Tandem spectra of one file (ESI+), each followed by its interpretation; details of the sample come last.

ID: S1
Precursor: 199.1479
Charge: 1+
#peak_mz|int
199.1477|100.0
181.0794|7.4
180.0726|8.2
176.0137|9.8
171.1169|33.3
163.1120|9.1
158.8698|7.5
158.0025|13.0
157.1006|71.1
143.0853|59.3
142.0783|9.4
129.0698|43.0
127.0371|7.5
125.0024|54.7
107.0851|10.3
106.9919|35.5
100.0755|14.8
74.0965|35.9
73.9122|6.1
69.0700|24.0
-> The ion is C15H19+. (p = 0.95). Observed at 4.2 min.
Fragment ions: 69.0700 C5H9+ | 107.0851 C8H11+ | 129.0698 C10H9+ | 142.0783 C11H10+• | 143.0853 C11H11+ | 157.1006 C12H13+ | 171.1169 C13H15+ | 199.1477 precursor

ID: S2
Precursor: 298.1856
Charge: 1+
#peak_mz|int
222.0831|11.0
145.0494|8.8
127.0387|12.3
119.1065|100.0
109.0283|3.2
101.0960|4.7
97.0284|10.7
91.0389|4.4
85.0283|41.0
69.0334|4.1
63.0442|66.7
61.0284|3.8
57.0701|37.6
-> Likely formula C12H24O7 ([M+NH4]+, ion C12H28NO7+). Likely class: Organooxygen compounds. (p = 1.00). Observed at 4.2 min.
Fragment ions: 57.0701 C4H9+ | 63.0442 C2H7O2+ | 69.0334 C4H5O+ | 85.0283 C4H5O2+ | 91.0389 C3H7O3+ | 97.0284 C5H5O2+ | 101.0960 C6H13O+ | 119.1065 C6H15O2+ | 127.0387 C6H7O3+ | 145.0494 C6H9O4+
Structure candidates for C12H24O7 [M+NH4]+, most likely first: 2-(2-butoxyethoxy)-6-(hydroxymethyl)oxane-3,4,5-triol, CCCCOCCOC1OC(CO)C(O)C(O)C1O (in silico), p=19% | other, p=81%

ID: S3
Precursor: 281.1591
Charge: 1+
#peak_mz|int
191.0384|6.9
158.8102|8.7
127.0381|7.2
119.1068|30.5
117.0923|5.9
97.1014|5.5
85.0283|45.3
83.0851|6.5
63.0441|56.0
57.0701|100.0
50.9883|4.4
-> Likely formula C12H24O7 ([M+H]+, ion C12H25O7+). Likely class: Organooxygen compounds. (p = 0.97). Observed at 4.2 min.
Fragment ions: 57.0701 C4H9+ | 63.0441 C2H7O2+ | 83.0851 C6H11+ | 85.0283 C4H5O2+ | 97.1014 C7H13+ | 119.1068 C6H15O2+ | 127.0381 C6H7O3+
Structure candidates for C12H24O7 [M+H]+, most likely first: 2-(2-butoxyethoxy)-6-(hydroxymethyl)oxane-3,4,5-triol, CCCCOCCOC1OC(CO)C(O)C(O)C1O (in silico), p=22% | other, p=78%

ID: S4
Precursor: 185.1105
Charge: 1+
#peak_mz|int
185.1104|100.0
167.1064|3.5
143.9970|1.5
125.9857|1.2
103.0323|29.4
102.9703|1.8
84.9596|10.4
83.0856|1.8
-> Likely formula C9H16N2S ([M+H]+, ion C9H17N2S+). (p = 0.92). Observed at 4.2 min.
Fragment ions: 83.0856 C6H11+ | 103.0323 C3H7N2S+ | 185.1104 precursor

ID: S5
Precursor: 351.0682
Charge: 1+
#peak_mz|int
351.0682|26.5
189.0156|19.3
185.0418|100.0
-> Likely formula C14H16O9 ([M+Na]+, ion C14H16NaO9+). Likely class: Organooxygen compounds. (p = 0.99). Observed at 4.2 min.
Fragment ions: 185.0418 C6H10NaO5+ | 189.0156 C8H6NaO4+ | 351.0682 precursor

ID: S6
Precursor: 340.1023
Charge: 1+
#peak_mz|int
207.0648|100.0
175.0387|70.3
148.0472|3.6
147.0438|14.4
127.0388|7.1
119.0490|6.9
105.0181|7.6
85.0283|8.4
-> The ion is C15H18NO8+. (p = 1.00). Observed at 4.4 min.
Fragment ions: 85.0283 C4H5O2+ | 105.0181 C3H5O4+ | 119.0490 C8H7O+ | 127.0388 C6H7O3+ | 147.0438 C9H7O2+ | 175.0387 C10H7O3+ | 207.0648 C11H11O4+

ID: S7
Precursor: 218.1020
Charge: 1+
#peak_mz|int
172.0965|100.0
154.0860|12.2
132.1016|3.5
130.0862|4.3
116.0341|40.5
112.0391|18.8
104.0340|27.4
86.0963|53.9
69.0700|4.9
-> Likely formula C9H15NO5 ([M+H]+, ion C9H16NO5+). Likely class: Carboxylic acids and derivatives. (p = 1.00). Observed at 4.4 min.
Fragment ions: 69.0700 C5H9+ | 86.0963 C5H12N+ | 104.0340 C3H6NO3+ | 112.0391 C5H6NO2+ | 116.0341 C4H6NO3+ | 130.0862 C6H12NO2+ | 154.0860 C8H12NO2+ | 172.0965 C8H14NO3+
Structure candidates for C9H15NO5 [M+H]+, most likely first: 2-[(2-carboxyacetyl)amino]-4-methylpentanoic acid, CC(C)CC(NC(=O)CC(=O)O)C(=O)O (in silico), p=20% | other, p=80%

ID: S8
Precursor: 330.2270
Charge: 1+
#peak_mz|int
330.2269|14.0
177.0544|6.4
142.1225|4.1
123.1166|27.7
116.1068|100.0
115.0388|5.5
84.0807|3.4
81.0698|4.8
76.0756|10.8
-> Likely formula C17H31NO5 ([M+H]+, ion C17H32NO5+). Likely class: Fatty Acyls. (p = 0.97). Observed at 4.4 min.
Fragment ions: 76.0756 C3H10NO+ | 81.0698 C6H9+ | 115.0388 C5H7O3+ | 116.1068 C6H14NO+ | 123.1166 C9H15+ | 142.1225 C8H16NO+ | 177.0544 C10H9O3+ | 330.2269 precursor
Structure candidates for C17H31NO5 [M+H]+, most likely first: COCCN1C(C)(C)CC(OC(=O)CCCC(=O)O)CC1(C)C (in silico), p=9% | COCCN1C(C)(C)CC(OC(=O)CCC(=O)OC)CC1(C)C (in silico), p=6% | other, p=85%

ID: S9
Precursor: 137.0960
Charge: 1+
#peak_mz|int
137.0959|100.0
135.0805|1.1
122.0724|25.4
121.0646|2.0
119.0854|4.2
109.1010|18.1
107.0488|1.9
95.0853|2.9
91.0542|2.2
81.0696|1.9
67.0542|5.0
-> The ion is C9H13O+. (p = 1.00). Observed at 4.4 min.
Fragment ions: 67.0542 C5H7+ | 81.0696 C6H9+ | 91.0542 C7H7+ | 95.0853 C7H11+ | 107.0488 C7H7O+ | 109.1010 C8H13+ | 119.0854 C9H11+ | 121.0646 C8H9O+ | 122.0724 C8H10O+• | 137.0959 precursor

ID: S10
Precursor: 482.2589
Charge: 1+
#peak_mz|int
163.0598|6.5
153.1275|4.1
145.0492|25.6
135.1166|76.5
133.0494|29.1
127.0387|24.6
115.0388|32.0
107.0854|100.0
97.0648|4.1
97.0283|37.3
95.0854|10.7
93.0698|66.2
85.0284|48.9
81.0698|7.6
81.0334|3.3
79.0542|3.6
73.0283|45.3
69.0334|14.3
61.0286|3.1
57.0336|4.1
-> Likely formula C21H36O11 ([M+NH4]+, ion C21H40NO11+). Likely class: Prenol lipids. (p = 0.99). Observed at 4.5 min.
Fragment ions: 57.0336 C3H5O+ | 69.0334 C4H5O+ | 73.0283 C3H5O2+ | 81.0698 C6H9+ | 85.0284 C4H5O2+ | 93.0698 C7H9+ | 95.0854 C7H11+ | 97.0283 C5H5O2+ | 97.0648 C6H9O+ | 107.0854 C8H11+ | 115.0388 C5H7O3+ | 127.0387 C6H7O3+ | 133.0494 C5H9O4+ | 135.1166 C10H15+ | 145.0492 C6H9O4+ | 153.1275 C10H17O+ | 163.0598 C6H11O5+

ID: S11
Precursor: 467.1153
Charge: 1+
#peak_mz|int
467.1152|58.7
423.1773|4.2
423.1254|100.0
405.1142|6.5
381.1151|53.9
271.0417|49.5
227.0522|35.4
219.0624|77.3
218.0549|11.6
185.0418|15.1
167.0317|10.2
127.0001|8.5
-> Likely formula C19H24O12 ([M+Na]+, ion C19H24NaO12+). Likely class: Organooxygen compounds. (p = 0.96). Observed at 4.5 min.
Fragment ions: 127.0001 C3H4NaO4+ | 167.0317 C6H8NaO4+ | 185.0418 C6H10NaO5+ | 218.0549 C10H11NaO4+• | 219.0624 C10H12NaO4+ | 227.0522 C8H12NaO6+ | 271.0417 C9H12NaO8+ | 381.1151 C16H22NaO9+ | 405.1142 C18H22NaO9+ | 423.1254 C18H24NaO10+ | 467.1152 precursor

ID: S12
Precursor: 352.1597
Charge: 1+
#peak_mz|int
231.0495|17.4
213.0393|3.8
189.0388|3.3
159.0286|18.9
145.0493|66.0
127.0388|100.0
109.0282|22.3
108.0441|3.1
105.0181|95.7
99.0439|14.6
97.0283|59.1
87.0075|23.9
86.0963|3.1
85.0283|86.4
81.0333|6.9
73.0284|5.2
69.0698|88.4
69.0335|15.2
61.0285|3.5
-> Likely formula C14H22O9 ([M+NH4]+, ion C14H26NO9+). (p = 0.99). Observed at 4.6 min.
Fragment ions: 69.0335 C4H5O+ | 69.0698 C5H9+ | 73.0284 C3H5O2+ | 81.0333 C5H5O+ | 85.0283 C4H5O2+ | 87.0075 C3H3O3+ | 97.0283 C5H5O2+ | 99.0439 C5H7O2+ | 105.0181 C3H5O4+ | 109.0282 C6H5O2+ | 127.0388 C6H7O3+ | 145.0493 C6H9O4+ | 159.0286 C6H7O5+
Structure candidates for C14H22O9 [M+NH4]+, most likely first: CC(C)=CCOC1OC(COC(=O)CC(=O)O)C(O)C(O)C1O (in silico), p=10% | C=CC(C)(C)OC1OC(COC(=O)CC(=O)O)C(O)C(O)C1O (in silico), p=4% | other, p=86%

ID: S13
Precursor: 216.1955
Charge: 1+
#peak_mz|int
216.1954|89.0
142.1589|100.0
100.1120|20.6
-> Likely formula C12H25NO2 ([M+H]+, ion C12H26NO2+). Likely class: Carboxylic acids and derivatives. (p = 0.99). Observed at 4.6 min.
Fragment ions: 100.1120 C6H14N+ | 142.1589 C9H20N+ | 216.1954 precursor
Structure candidates for C12H25NO2 [M+H]+, most likely first: 3-(dibutylamino)-2-methylpropanoic acid, CCCCN(CCCC)CC(C)C(=O)O, p=10% | methyl 3-(dibutylamino)propanoate, CCCCN(CCCC)CCC(=O)OC, p=5% | other, p=85%

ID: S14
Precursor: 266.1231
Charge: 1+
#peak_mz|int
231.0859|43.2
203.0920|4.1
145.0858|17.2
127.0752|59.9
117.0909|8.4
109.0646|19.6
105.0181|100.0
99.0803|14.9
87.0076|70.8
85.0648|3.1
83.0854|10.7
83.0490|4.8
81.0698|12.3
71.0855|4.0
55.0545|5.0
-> The ion is C10H20NO7+. (p = 1.00). Observed at 4.6 min.
Fragment ions: 55.0545 C4H7+ | 71.0855 C5H11+ | 81.0698 C6H9+ | 83.0490 C5H7O+ | 83.0854 C6H11+ | 87.0076 C3H3O3+ | 99.0803 C6H11O+ | 105.0181 C3H5O4+ | 109.0646 C7H9O+ | 117.0909 C6H13O2+ | 127.0752 C7H11O2+ | 145.0858 C7H13O3+ | 203.0920 C9H15O5+ | 231.0859 C10H15O6+

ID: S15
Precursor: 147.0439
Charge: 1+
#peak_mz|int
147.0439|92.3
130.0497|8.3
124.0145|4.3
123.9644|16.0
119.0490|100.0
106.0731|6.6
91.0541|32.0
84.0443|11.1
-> The ion is C9H7O2+. (p = 1.00). Observed at 4.7 min.
Fragment ions: 91.0541 C7H7+ | 119.0490 C8H7O+ | 147.0439 precursor

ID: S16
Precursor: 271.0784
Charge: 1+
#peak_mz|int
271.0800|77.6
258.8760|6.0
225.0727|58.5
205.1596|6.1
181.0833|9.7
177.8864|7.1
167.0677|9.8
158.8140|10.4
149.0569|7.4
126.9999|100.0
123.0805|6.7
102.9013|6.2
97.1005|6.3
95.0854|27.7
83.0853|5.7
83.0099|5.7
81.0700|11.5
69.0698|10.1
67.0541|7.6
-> Likely formula C10H16O7 ([M+Na]+, ion C10H16NaO7+). (p = 0.90). Observed at 4.7 min.
Fragment ions: 67.0541 C5H7+ | 69.0698 C5H9+ | 81.0700 C6H9+ | 83.0099 C2H4NaO2+ | 83.0853 C6H11+ | 95.0854 C7H11+ | 97.1005 C7H13+ | 123.0805 C8H11O+ | 126.9999 C3H4NaO4+ | 149.0569 C7H10NaO2+ | 167.0677 C7H12NaO3+ | 181.0833 C8H14NaO3+ | 225.0727 C9H14NaO5+ | 271.0800 precursor

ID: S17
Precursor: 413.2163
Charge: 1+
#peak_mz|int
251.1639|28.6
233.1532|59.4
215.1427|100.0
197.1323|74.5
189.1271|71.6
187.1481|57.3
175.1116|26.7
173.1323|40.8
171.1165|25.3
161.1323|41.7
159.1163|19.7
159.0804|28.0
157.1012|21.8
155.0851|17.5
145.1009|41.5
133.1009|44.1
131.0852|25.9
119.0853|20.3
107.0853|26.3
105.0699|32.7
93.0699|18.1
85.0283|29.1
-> The ion is C21H33O8+. Likely class: Prenol lipids. (p = 0.99). Observed at 4.7 min.
Fragment ions: 85.0283 C4H5O2+ | 93.0699 C7H9+ | 105.0699 C8H9+ | 107.0853 C8H11+ | 119.0853 C9H11+ | 131.0852 C10H11+ | 133.1009 C10H13+ | 145.1009 C11H13+ | 155.0851 C12H11+ | 157.1012 C12H13+ | 159.0804 C11H11O+ | 159.1163 C12H15+ | 161.1323 C12H17+ | 171.1165 C13H15+ | 173.1323 C13H17+ | 175.1116 C12H15O+ | 187.1481 C14H19+ | 189.1271 C13H17O+ | 197.1323 C15H17+ | 215.1427 C15H19O+ | 233.1532 C15H21O2+ | 251.1639 C15H23O3+

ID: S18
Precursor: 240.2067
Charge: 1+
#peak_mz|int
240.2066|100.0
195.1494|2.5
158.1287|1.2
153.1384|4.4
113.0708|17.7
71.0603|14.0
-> The ion is C13H26N3O+. (p = 0.95). Observed at 4.7 min.
Fragment ions: 71.0603 C3H7N2+ | 113.0708 C5H9N2O+ | 153.1384 C9H17N2+ | 158.1287 C7H16N3O+ | 195.1494 C11H19N2O+ | 240.2066 precursor

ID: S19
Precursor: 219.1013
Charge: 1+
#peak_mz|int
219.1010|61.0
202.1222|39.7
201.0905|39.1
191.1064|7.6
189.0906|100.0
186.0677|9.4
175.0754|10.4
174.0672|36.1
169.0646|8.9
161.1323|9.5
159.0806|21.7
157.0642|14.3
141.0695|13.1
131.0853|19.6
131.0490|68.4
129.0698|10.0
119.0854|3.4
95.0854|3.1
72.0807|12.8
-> The ion is C13H15O3+. (p = 1.00). Observed at 4.7 min.
Fragment ions: 129.0698 C10H9+ | 131.0490 C9H7O+ | 131.0853 C10H11+ | 141.0695 C11H9+ | 157.0642 C11H9O+ | 159.0806 C11H11O+ | 169.0646 C12H9O+ | 174.0672 C11H10O2+• | 175.0754 C11H11O2+ | 189.0906 C12H13O2+ | 191.1064 C12H15O2+ | 201.0905 C13H13O2+ | 219.1010 precursor

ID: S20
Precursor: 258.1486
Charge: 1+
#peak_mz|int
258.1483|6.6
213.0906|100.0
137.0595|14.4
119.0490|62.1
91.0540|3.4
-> The ion is C16H20NO2+. Likely class: Benzene and substituted derivatives. (p = 1.00). Observed at 4.7 min.
Fragment ions: 119.0490 C8H7O+ | 137.0595 C8H9O2+ | 213.0906 C14H13O2+ | 258.1483 precursor

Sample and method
Sample origin: Nicotiana benthamiana
MS platform: Q Exactive
Study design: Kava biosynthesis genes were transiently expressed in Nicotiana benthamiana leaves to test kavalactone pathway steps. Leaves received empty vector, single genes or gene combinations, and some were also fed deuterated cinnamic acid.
Genotype: transient expression of PmSPS1, KOMT1 and CYP719A26
Treatment: fed cinnamic acid-d6
Data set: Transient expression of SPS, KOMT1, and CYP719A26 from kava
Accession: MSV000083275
